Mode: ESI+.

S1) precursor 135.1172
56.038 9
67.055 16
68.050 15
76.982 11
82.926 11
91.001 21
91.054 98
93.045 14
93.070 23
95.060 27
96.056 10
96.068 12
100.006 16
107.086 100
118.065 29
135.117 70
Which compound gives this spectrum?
Fragments: 107.086 C8H11+, 93.070 C7H9+, 91.054 C7H7+, 67.055 C5H7+. Ion formula C10H15+; adduct and structure open. Retention 389 s.
Possible structures for C10H16O [M+H-H2O]+ (probability): 26% Carveol, C=C(C)C1CC=C(C)C(O)C1; 4% Pinocarveol, C=C1C(O)CC2CC1C2(C)C; 3% C=C(C)C1CCC(C)=CC1O; 3% Myrtenol, CC1(C)C2CC=C(CO)C1C2; 64% none of these

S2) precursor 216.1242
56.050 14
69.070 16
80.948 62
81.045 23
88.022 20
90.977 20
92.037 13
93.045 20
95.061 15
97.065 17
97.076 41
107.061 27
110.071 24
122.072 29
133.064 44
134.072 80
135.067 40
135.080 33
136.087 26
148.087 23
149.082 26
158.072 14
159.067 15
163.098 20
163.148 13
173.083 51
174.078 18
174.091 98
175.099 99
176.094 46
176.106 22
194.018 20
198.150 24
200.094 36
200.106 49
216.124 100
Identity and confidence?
Ion formula C11H14N5+; adduct and structure open. This ion alone may not settle the call. Retention 490 s.

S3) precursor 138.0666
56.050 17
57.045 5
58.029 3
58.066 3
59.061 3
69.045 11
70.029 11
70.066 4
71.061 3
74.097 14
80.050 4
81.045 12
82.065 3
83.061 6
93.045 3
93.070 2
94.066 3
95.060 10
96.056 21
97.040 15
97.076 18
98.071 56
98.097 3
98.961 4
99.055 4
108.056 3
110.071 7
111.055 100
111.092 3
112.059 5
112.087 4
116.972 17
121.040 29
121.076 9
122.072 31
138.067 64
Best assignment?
Peaks explained: 121.040 C6H5N2O+, 111.055 C5H7N2O+, 96.056 C4H6N3+, 56.050 C3H6N+. Ion formula C6H8N3O+; adduct and structure open. Retention 419 s.

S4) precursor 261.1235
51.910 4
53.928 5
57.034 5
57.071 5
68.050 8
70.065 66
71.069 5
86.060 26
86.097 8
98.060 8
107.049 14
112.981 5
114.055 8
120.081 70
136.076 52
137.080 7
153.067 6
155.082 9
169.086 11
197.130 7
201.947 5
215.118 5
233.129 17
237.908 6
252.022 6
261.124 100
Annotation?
Ion formula C14H17N2O3+; adduct and structure open. Class: Carboxylic acids and derivatives. Retention 15 s.

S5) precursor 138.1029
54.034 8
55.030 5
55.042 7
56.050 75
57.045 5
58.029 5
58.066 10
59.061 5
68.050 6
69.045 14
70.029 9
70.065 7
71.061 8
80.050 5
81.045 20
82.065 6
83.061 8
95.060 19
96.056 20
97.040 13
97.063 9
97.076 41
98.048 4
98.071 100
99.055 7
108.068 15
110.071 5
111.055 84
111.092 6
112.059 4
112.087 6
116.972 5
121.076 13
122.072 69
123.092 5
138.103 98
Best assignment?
Fragment formulas: 122.072 C6H8N3+, 98.071 C4H8N3+, 97.076 C5H9N2+, 56.050 C3H6N+. Ion formula C7H12N3+; adduct and structure open. Retention 466 s.

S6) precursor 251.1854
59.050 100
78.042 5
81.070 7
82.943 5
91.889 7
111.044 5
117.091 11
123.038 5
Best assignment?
C12H27O5+; most likely C12H26O5 as [M+H]+. No structure assigned. Retention 163 s.
Possible structures for C12H26O5 [M+H]+ (probability): 53% Tetrapropylene glycol, CC(O)COC(C)COC(C)COC(C)CO; 6% CC(O)COC(C)COCC(C)OCC(C)O; 5% 1-[2-[2-(2-hydroxypropoxy)propoxy]propoxy]propan-2-ol, CC(O)COCC(C)OCC(C)OCC(C)O; 5% CC(O)COCC(C)OC(C)COCC(C)O; 5% 3-[3-[3-(3-hydroxypropoxy)propoxy]propoxy]propan-1-ol, OCCCOCCCOCCCOCCCO; 26% none of these

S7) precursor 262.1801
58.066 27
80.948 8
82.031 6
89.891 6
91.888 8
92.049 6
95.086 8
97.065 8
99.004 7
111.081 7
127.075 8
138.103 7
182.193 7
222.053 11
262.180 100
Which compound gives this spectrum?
Ion formula C16H24NO2+; adduct and structure open. Retention 429 s.

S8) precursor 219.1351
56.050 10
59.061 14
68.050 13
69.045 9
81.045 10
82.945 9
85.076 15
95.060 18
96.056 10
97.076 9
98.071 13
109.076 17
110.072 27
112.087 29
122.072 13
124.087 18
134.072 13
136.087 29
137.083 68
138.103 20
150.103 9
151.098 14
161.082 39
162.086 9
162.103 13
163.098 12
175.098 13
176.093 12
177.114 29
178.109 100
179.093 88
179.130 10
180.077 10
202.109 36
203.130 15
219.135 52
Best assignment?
Fragment formulas: 202.109 C10H12N5+, 178.109 C8H12N5+, 161.082 C8H9N4+, 137.083 C6H9N4+, 136.087 C7H10N3+, 112.087 C5H10N3+. Ion formula C10H15N6+; adduct and structure open. Retention 459 s.

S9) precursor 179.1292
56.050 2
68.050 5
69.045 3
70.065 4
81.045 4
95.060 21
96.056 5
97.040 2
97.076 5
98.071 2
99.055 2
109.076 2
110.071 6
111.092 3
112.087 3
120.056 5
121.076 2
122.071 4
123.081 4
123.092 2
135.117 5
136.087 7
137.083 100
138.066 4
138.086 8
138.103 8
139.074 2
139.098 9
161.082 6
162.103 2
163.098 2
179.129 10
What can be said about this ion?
Fragment formulas: 139.098 C6H11N4+, 138.103 C7H12N3+, 137.083 C6H9N4+, 95.060 C5H7N2+. Ion formula C9H15N4+; adduct and structure open. Retention 452 s.

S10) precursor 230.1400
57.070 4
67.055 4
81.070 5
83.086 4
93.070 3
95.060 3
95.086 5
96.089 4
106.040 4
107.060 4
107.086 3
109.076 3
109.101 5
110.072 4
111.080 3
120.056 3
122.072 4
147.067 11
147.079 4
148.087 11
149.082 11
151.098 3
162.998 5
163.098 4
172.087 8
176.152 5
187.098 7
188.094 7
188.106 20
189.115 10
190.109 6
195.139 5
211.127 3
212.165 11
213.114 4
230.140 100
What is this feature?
Ion formula C12H16N5+; adduct and structure open. This ion alone may not settle the call. Retention 491 s.

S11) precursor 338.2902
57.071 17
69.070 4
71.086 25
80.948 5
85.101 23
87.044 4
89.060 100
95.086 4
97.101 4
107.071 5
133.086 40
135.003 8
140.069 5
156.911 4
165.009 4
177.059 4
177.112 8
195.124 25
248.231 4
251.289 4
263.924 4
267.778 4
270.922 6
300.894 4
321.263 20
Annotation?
Main product ions: 321.263 C17H37O5+, 195.124 C8H19O5+, 85.101 C6H13+, 71.086 C5H11+. C17H40NO5+; most likely C17H36O5 as [M+NH4]+. No structure assigned. Retention 304 s.
Possible structures for C17H36O5 [M+NH4]+ (probability): 29% 2-[2-[2-(2-nonoxyethoxy)ethoxy]ethoxy]ethanol, CCCCCCCCCOCCOCCOCCOCCO; 18% 2-[2-[2-[2-(7-methyloctoxy)ethoxy]ethoxy]ethoxy]ethanol, CC(C)CCCCCCOCCOCCOCCOCCO; 9% 2-[2-[2-[2-(6-methyloctoxy)ethoxy]ethoxy]ethoxy]ethanol, CCC(C)CCCCCOCCOCCOCCOCCO; 44% none of these

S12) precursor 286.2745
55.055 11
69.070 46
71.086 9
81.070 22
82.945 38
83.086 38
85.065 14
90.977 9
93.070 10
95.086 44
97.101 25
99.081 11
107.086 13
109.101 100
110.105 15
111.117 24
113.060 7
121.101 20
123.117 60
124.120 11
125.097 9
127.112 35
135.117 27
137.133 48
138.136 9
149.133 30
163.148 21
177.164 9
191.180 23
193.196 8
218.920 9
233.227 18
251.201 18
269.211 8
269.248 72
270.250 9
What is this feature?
C17H36NO2+; most likely C17H32O2 as [M+NH4]+. No structure assigned. Retention 340 s.

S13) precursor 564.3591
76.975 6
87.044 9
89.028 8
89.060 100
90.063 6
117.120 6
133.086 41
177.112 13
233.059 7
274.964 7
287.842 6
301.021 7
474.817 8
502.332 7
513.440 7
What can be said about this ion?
Ion formula C24H54NO13+; adduct and structure open. This ion alone may not settle the call. Retention 164 s.

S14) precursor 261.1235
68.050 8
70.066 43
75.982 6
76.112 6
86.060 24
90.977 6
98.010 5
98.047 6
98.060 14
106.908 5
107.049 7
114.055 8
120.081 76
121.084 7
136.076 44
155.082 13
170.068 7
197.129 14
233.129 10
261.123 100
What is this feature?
Main product ions: 136.076 C8H10NO+, 120.081 C8H10N+, 86.060 C4H8NO+, 70.066 C4H8N+. Ion formula C14H17N2O3+; adduct and structure open. Retention 47 s.

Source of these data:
Sample: blank or medium control
MassIVE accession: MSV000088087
